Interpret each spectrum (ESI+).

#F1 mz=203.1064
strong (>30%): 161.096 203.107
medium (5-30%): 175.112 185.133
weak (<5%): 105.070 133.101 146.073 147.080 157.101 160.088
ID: Ion formula C13H15O2+; adduct and structure open. Retention time: 10.3 min.
Assigned peaks: 203.107: precursor; 175.112: C12H15O+ (loss of CO); 161.096: C11H13O+ (loss of C2H2O); 133.101: C10H13+ (loss of C3H2O2); 105.070: C8H9+ (loss of C5H6O2)

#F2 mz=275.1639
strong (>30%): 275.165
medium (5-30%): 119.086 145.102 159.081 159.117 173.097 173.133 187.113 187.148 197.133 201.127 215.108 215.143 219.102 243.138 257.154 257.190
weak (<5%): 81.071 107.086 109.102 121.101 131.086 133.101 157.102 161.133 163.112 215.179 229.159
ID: Ion formula C17H23O3+; adduct and structure open. Retention time: 10.3 min.
Assigned peaks: 275.165: precursor; 257.154: C17H21O2+ (loss of H2O); 243.138: C16H19O2+ (loss of CH4O); 229.159: C16H21O+ (loss of CH2O2); 219.102: C13H15O3+ (loss of C4H8); 215.143: C15H19O+ (loss of C2H4O2); 215.108: C14H15O2+ (loss of C3H8O); 201.127: C14H17O+ (loss of C3H6O2); 197.133: C15H17+ (loss of C2H6O3); 187.148: C14H19+ (loss of C3H4O3); 187.113: C13H15O+ (loss of C4H8O2); 173.133: C13H17+; 173.097: C12H13O+; 163.112: C11H15O+; 161.133: C12H17+; 159.117: C12H15+; 159.081: C11H11O+; 157.102: C12H13+; 145.102: C11H13+; 133.101: C10H13+; 131.086: C10H11+; 121.101: C9H13+; 119.086: C9H11+; 109.102: C8H13+; 107.086: C8H11+; 81.071: C6H9+

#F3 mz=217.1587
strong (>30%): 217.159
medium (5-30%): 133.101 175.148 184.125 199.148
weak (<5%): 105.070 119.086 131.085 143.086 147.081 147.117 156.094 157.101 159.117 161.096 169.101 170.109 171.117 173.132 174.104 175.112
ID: Ion formula C15H21O+; adduct and structure open. Retention time: 10.5 min.
Assigned peaks: 217.159: precursor; 199.148: C15H19+ (loss of H2O); 184.125: C14H16+•; 175.148: C13H19+ (loss of C2H2O); 175.112: C12H15O+ (loss of C3H6); 171.117: C13H15+ (loss of C2H6O); 169.101: C13H13+ (loss of C2H8O); 161.096: C11H13O+ (loss of C4H8); 159.117: C12H15+ (loss of C3H6O); 157.101: C12H13+ (loss of C3H8O); 147.117: C11H15+ (loss of C4H6O); 143.086: C11H11+ (loss of C4H10O); 133.101: C10H13+ (loss of C5H8O); 119.086: C9H11+ (loss of C6H10O)

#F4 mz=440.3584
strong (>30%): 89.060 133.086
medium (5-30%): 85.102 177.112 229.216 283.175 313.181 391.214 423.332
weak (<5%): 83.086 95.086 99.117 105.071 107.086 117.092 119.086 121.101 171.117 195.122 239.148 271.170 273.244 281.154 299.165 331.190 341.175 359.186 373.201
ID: C22H50NO7+; most likely C22H46O7 as [M+NH4]+. No structure assigned. Likely class: Organooxygen compounds. Retention time: 10.3 min.
Possible structures for C22H46O7 [M+NH4]+ (probability): 0.44 CCCCCCCCCCOCCOCCOCCOCCOCCOCCO; 0.05 CC(C)CCCCCCCOCCOCCOCCOCCOCCOCCO; 0.51 something else
Assigned peaks: 229.216: C14H29O2+; 177.112: C8H17O4+; 133.086: C6H13O3+; 117.092: C6H13O2+; 89.060: C4H9O2+; 85.102: C6H13+; 83.086: C6H11+

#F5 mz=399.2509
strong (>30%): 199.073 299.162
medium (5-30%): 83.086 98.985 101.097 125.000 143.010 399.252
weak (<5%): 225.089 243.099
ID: [M+H]+, C18H39O7P, CCCCOCCOP(=O)(OCCOCCCC)OCCOCCCC, Tri(butoxyethyl)phosphate [level 2] A positional isomer or stereoisomer could give the same spectrum. Compound class: Organic phosphoric acids and derivatives. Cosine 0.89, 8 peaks. Retention time: 10.4 min.
Assigned peaks: 399.252: precursor; 299.162: C12H28O6P+; 243.099: C8H20O6P+; 225.089: C8H18O5P+; 199.073: C6H16O5P+; 143.010: C2H8O5P+; 125.000: C2H6O4P+; 101.097: C6H13O+; 98.985: H4O4P+; 83.086: C6H11+

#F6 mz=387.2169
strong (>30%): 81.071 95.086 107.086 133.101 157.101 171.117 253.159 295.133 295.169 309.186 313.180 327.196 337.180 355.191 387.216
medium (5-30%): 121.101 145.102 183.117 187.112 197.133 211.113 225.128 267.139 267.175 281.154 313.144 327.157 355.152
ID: Ion formula C23H31O5+; adduct and structure open. Retention time: 10.3 min.
Assigned peaks: 387.216: precursor; 355.191: C22H27O4+ (loss of CH4O); 337.180: C22H25O3+ (loss of CH6O2); 327.196: C21H27O3+ (loss of C2H4O2); 313.180: C20H25O3+ (loss of C3H6O2); 313.144: C19H21O4+ (loss of C4H10O); 309.186: C21H25O2+ (loss of C2H6O3); 281.154: C19H21O2+; 267.175: C19H23O+; 267.139: C18H19O2+; 253.159: C18H21O+; 225.128: C16H17O+; 211.113: C15H15O+; 197.133: C15H17+; 187.112: C13H15O+; 183.117: C14H15+; 171.117: C13H15+; 157.101: C12H13+; 145.102: C11H13+; 133.101: C10H13+; 121.101: C9H13+; 107.086: C8H11+; 95.086: C7H11+; 81.071: C6H9+

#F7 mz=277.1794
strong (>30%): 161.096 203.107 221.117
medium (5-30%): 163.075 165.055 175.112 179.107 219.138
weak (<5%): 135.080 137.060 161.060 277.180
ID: Ion formula C17H25O3+; adduct and structure open. Retention time: 10.3 min.
Possible structures for C17H24O3 [M+H]+ (probability): 0.10 CC(C)(C)C1=CC(=CC(=O)CO)C=C(C(C)(C)C)C1=O; 0.90 something else
Assigned peaks: 277.180: precursor; 221.117: C13H17O3+ (loss of C4H8); 219.138: C14H19O2+ (loss of C3H6O); 203.107: C13H15O2+ (loss of C4H10O); 179.107: C11H15O2+ (loss of C6H10O); 175.112: C12H15O+; 165.055: C9H9O3+; 163.075: C10H11O2+; 161.096: C11H13O+

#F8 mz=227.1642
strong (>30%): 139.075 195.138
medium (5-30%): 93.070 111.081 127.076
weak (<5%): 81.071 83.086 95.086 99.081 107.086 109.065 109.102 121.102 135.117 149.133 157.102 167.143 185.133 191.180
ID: C13H23O3+; most likely C13H22O3 as [M+H]+. No structure assigned. Retention time: 10.2 min.
Possible structures for C13H22O3 [M+H]+ (probability): 0.40 Methyl dihydrojasmonate, CCCCCC1C(=O)CCC1CC(=O)OC; 0.05 methyl 2-hexyl-3-oxocyclopentane-1-carboxylate, CCCCCCC1C(=O)CCC1C(=O)OC; 0.55 something else
Assigned peaks: 195.138: C12H19O2+ (loss of CH4O); 167.143: C11H19O+ (loss of C2H4O2); 139.075: C8H11O2+ (loss of C5H12O); 127.076: C7H11O2+; 111.081: C7H11O+; 109.102: C8H13+; 95.086: C7H11+; 93.070: C7H9+

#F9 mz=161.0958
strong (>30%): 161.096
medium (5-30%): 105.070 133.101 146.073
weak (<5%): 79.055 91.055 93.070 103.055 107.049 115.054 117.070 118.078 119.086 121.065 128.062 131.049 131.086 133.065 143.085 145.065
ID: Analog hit: 4-Phenyl-3-buten-2-one | CC(=O)C=Cc1ccccc1 | [M+H]+ | delta +14.0157 | +CH2. Formula C11H12O, [M+H]+. Reads as one more CH2 (methylated form or homolog). The formula is firmer than the structure. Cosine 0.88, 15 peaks. Possibly an in-source product of F7. Retention time: 10.3 min.
Assigned peaks: 161.096: precursor; 146.073: C10H10O+•; 145.065: C10H9O+ (loss of CH4); 143.085: C11H11+ (loss of H2O); 133.101: C10H13+ (loss of CO); 131.086: C10H11+ (loss of CH2O); 131.049: C9H7O+ (loss of C2H6); 121.065: C8H9O+ (loss of C3H4); 119.086: C9H11+ (loss of C2H2O); 117.070: C9H9+ (loss of C2H4O); 115.054: C9H7+ (loss of C2H6O); 107.049: C7H7O+ (loss of C4H6); 105.070: C8H9+ (loss of C3H4O); 103.055: C8H7+ (loss of C3H6O); 93.070: C7H9+ (loss of C4H4O); 91.055: C7H7+ (loss of C4H6O); 79.055: C6H7+ (loss of C5H6O)

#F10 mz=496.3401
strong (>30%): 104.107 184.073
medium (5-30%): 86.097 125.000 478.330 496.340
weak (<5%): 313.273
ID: Level 3: LPC 16:0 | C24H50NO7P | [M+H]+. Retention time: 10.2 min.
Assigned peaks: 496.340: precursor; 478.330: C24H49NO6P+ (loss of H2O); 184.073: C5H15NO4P+; 125.000: C2H6O4P+; 104.107: C5H14NO+; 86.097: C5H12N+

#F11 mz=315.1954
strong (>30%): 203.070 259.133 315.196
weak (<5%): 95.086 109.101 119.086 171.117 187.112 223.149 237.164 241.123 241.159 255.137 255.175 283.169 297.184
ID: Ion formula C20H27O3+; adduct and structure open. Retention time: 10.5 min.
Assigned peaks: 315.196: precursor; 283.169: C19H23O2+ (loss of CH4O); 259.133: C16H19O3+ (loss of C4H8); 255.175: C18H23O+ (loss of C2H4O2); 203.070: C12H11O3+

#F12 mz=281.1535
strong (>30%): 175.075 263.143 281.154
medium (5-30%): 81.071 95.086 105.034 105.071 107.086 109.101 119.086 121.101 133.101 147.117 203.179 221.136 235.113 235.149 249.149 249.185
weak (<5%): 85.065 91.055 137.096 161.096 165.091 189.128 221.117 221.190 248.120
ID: Ion formula C19H21O2+; adduct and structure open. Retention time: 10.3 min.
Assigned peaks: 281.154: precursor; 263.143: C19H19O+ (loss of H2O); 235.149: C18H19+ (loss of CH2O2); 235.113: C17H15O+ (loss of C2H6O); 189.128: C13H17O+ (loss of C6H4O); 175.075: C11H11O2+; 165.091: C10H13O2+; 161.096: C11H13O+; 147.117: C11H15+; 137.096: C9H13O+; 133.101: C10H13+; 121.101: C9H13+; 119.086: C9H11+; 109.101: C8H13+; 107.086: C8H11+; 105.071: C8H9+; 105.034: C7H5O+; 95.086: C7H11+; 91.055: C7H7+; 85.065: C5H9O+; 81.071: C6H9+

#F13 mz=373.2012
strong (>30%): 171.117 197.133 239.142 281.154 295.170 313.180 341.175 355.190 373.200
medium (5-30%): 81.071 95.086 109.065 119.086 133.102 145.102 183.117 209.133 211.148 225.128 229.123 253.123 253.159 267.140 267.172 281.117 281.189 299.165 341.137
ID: Ion formula C22H29O5+; adduct and structure open. Retention time: 10.2 min.
Assigned peaks: 373.200: precursor; 355.190: C22H27O4+ (loss of H2O); 341.175: C21H25O4+ (loss of CH4O); 313.180: C20H25O3+ (loss of C2H4O2); 299.165: C19H23O3+ (loss of C3H6O2); 295.170: C20H23O2+ (loss of C2H6O3); 281.154: C19H21O2+ (loss of C3H8O3); 253.159: C18H21O+; 253.123: C17H17O2+; 229.123: C15H17O2+; 225.128: C16H17O+; 211.148: C16H19+; 209.133: C16H17+; 197.133: C15H17+; 183.117: C14H15+; 171.117: C13H15+; 145.102: C11H13+; 133.102: C10H13+; 119.086: C9H11+; 109.065: C7H9O+; 95.086: C7H11+; 81.071: C6H9+

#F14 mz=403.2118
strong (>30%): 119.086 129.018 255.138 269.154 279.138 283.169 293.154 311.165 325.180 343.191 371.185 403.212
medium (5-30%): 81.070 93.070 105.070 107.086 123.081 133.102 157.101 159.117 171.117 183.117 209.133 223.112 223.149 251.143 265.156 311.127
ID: Ion formula C23H31O6+; adduct and structure open. Retention time: 10.2 min.
Assigned peaks: 403.212: precursor; 343.191: C21H27O4+ (loss of C2H4O2); 325.180: C21H25O3+ (loss of C2H6O3); 311.165: C20H23O3+ (loss of C3H8O3); 293.154: C20H21O2+; 283.169: C19H23O2+; 269.154: C18H21O2+; 255.138: C17H19O2+; 251.143: C18H19O+; 223.149: C17H19+; 223.112: C16H15O+; 209.133: C16H17+; 183.117: C14H15+; 171.117: C13H15+; 159.117: C12H15+; 157.101: C12H13+; 133.102: C10H13+; 129.018: C5H5O4+; 123.081: C8H11O+; 119.086: C9H11+; 107.086: C8H11+; 105.070: C8H9+; 93.070: C7H9+; 81.070: C6H9+

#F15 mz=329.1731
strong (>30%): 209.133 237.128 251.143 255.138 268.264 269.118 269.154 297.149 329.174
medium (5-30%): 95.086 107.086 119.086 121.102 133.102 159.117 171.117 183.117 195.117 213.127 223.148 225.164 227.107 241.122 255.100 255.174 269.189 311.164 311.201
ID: Ion formula C20H25O4+; adduct and structure open. Retention time: 10.2 min.
Assigned peaks: 329.174: precursor; 297.149: C19H21O3+ (loss of CH4O); 269.154: C18H21O2+ (loss of C2H4O2); 269.118: C17H17O3+ (loss of C3H8O); 255.138: C17H19O2+ (loss of C3H6O2); 251.143: C18H19O+ (loss of C2H6O3); 241.122: C16H17O2+ (loss of C4H8O2); 237.128: C17H17O+ (loss of C3H8O3); 227.107: C15H15O2+; 225.164: C17H21+; 213.127: C15H17O+; 209.133: C16H17+; 195.117: C15H15+; 183.117: C14H15+; 171.117: C13H15+; 159.117: C12H15+; 133.102: C10H13+; 121.102: C9H13+; 119.086: C9H11+; 107.086: C8H11+; 95.086: C7H11+

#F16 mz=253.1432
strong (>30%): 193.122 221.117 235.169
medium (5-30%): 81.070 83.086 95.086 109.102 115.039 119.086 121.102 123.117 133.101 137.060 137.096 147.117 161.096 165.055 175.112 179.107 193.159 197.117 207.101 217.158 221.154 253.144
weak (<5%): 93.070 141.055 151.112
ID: Ion formula C14H21O4+; adduct and structure open. Retention time: 10.3 min.
Assigned peaks: 253.144: precursor; 221.117: C13H17O3+ (loss of CH4O); 193.122: C12H17O2+ (loss of C2H4O2); 179.107: C11H15O2+ (loss of C3H6O2); 175.112: C12H15O+ (loss of C2H6O3); 165.055: C9H9O3+ (loss of C5H12O); 161.096: C11H13O+ (loss of C3H8O3); 151.112: C10H15O+; 147.117: C11H15+; 141.055: C7H9O3+; 137.096: C9H13O+; 137.060: C8H9O2+; 133.101: C10H13+; 123.117: C9H15+; 121.102: C9H13+; 119.086: C9H11+; 115.039: C5H7O3+; 109.102: C8H13+; 95.086: C7H11+; 93.070: C7H9+; 83.086: C6H11+; 81.070: C6H9+

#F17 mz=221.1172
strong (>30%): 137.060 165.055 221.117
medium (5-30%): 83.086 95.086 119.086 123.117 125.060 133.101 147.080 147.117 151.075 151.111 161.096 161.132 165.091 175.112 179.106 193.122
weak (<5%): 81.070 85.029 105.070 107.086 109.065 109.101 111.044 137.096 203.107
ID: Ion formula C13H17O3+; adduct and structure open. Retention time: 10.2 min.
Assigned peaks: 221.117: precursor; 203.107: C13H15O2+ (loss of H2O); 193.122: C12H17O2+ (loss of CO); 175.112: C12H15O+ (loss of CH2O2); 165.091: C10H13O2+ (loss of C3H4O); 165.055: C9H9O3+ (loss of C4H8); 161.096: C11H13O+ (loss of C2H4O2); 151.111: C10H15O+ (loss of C3H2O2); 151.075: C9H11O2+ (loss of C4H6O); 147.117: C11H15+ (loss of C2H2O3); 147.080: C10H11O+ (loss of C3H6O2); 137.096: C9H13O+ (loss of C4H4O2); 137.060: C8H9O2+ (loss of C5H8O); 133.101: C10H13+ (loss of C3H4O3); 125.060: C7H9O2+ (loss of C6H8O); 123.117: C9H15+ (loss of C4H2O3); 119.086: C9H11+; 111.044: C6H7O2+; 109.101: C8H13+; 109.065: C7H9O+; 107.086: C8H11+; 105.070: C8H9+; 95.086: C7H11+; 85.029: C4H5O2+; 83.086: C6H11+; 81.070: C6H9+

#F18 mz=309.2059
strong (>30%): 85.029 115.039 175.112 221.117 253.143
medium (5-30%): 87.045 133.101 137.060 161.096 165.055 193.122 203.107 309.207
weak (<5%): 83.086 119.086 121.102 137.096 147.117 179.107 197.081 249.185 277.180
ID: Ion formula C18H29O4+; adduct and structure open. Retention time: 10.3 min.
Assigned peaks: 309.207: precursor; 221.117: C13H17O3+ (loss of C5H12O); 197.081: C10H13O4+; 193.122: C12H17O2+; 179.107: C11H15O2+; 175.112: C12H15O+; 165.055: C9H9O3+; 161.096: C11H13O+; 147.117: C11H15+; 137.060: C8H9O2+; 133.101: C10H13+; 115.039: C5H7O3+; 87.045: C4H7O2+; 85.029: C4H5O2+

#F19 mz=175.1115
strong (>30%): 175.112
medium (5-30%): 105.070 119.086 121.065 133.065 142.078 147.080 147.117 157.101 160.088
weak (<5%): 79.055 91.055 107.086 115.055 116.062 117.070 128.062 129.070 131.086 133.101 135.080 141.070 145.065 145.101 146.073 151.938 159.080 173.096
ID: Ion formula C12H15O+; adduct and structure open. Retention time: 10.4 min.
Assigned peaks: 175.112: precursor; 160.088: C11H12O+•; 159.080: C11H11O+ (loss of CH4); 157.101: C12H13+ (loss of H2O); 147.117: C11H15+ (loss of CO); 147.080: C10H11O+ (loss of C2H4); 146.073: C10H10O+•; 145.101: C11H13+ (loss of CH2O); 145.065: C10H9O+ (loss of C2H6); 142.078: C11H10+•; 141.070: C11H9+ (loss of CH6O); 135.080: C9H11O+ (loss of C3H4); 133.101: C10H13+ (loss of C2H2O); 133.065: C9H9O+ (loss of C3H6); 131.086: C10H11+ (loss of C2H4O); 129.070: C10H9+ (loss of C2H6O); 121.065: C8H9O+ (loss of C4H6); 119.086: C9H11+ (loss of C3H4O); 117.070: C9H9+ (loss of C3H6O); 115.055: C9H7+ (loss of C3H8O); 107.086: C8H11+ (loss of C4H4O); 105.070: C8H9+ (loss of C4H6O); 91.055: C7H7+ (loss of C5H8O)

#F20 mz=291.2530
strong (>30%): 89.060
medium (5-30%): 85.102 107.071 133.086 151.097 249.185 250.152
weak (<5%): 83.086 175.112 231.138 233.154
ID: C16H35O4+; most likely C16H34O4 as [M+H]+. No structure assigned. Likely class: Organooxygen compounds. Retention time: 10.3 min.
Possible structures for C16H34O4 [M+H]+ (probability): 0.30 2-[2-(2-decoxyethoxy)ethoxy]ethanol, CCCCCCCCCCOCCOCCOCCO; 0.16 2-[2-[2-(8-methylnonoxy)ethoxy]ethoxy]ethanol, CC(C)CCCCCCCOCCOCCOCCO; 0.06 2-[2-[2-(7-methylnonoxy)ethoxy]ethoxy]ethanol, CCC(C)CCCCCCOCCOCCOCCO; 0.06 2-[2-[2-(3-methylnonoxy)ethoxy]ethoxy]ethanol, CCCCCCC(C)CCOCCOCCOCCO; 0.42 something else
Assigned peaks: 151.097: C6H15O4+; 107.071: C4H11O3+; 85.102: C6H13+

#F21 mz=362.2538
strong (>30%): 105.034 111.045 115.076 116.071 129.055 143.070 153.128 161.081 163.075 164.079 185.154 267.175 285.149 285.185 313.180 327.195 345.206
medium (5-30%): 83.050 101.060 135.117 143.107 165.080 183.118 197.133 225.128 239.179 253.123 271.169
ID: Ion formula C18H36NO6+; adduct and structure open. Retention time: 10.4 min.
Assigned peaks: 197.133: C15H17+; 185.154: C11H21O2+; 183.118: C14H15+; 163.075: C10H11O2+; 161.081: C7H13O4+; 153.128: C10H17O+; 143.107: C8H15O2+; 143.070: C7H11O3+; 135.117: C10H15+; 129.055: C6H9O3+; 115.076: C6H11O2+; 111.045: C6H7O2+; 105.034: C7H5O+; 101.060: C5H9O2+; 83.050: C5H7O+

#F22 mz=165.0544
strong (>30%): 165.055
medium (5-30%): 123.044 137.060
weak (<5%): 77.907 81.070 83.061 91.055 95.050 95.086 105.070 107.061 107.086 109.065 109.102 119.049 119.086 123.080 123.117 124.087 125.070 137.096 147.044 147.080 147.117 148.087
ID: Ion formula C9H9O3+; adduct and structure open. Retention time: 10.4 min.
Assigned peaks: 165.055: precursor; 147.044: C9H7O2+ (loss of H2O); 137.060: C8H9O2+ (loss of CO); 123.044: C7H7O2+ (loss of C2H2O); 119.049: C8H7O+ (loss of CH2O2); 109.065: C7H9O+ (loss of C2O2); 95.050: C6H7O+ (loss of C3H2O2); 91.055: C7H7+ (loss of C2H2O3); 81.070: C6H9+ (loss of C3O3)

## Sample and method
Source given for the study: environmental samples
MS platform: Q Exactive
Preparation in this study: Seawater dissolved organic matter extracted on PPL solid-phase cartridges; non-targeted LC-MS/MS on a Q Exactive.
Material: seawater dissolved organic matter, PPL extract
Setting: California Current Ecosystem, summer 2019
Extract: PPL solid-phase extraction
Project: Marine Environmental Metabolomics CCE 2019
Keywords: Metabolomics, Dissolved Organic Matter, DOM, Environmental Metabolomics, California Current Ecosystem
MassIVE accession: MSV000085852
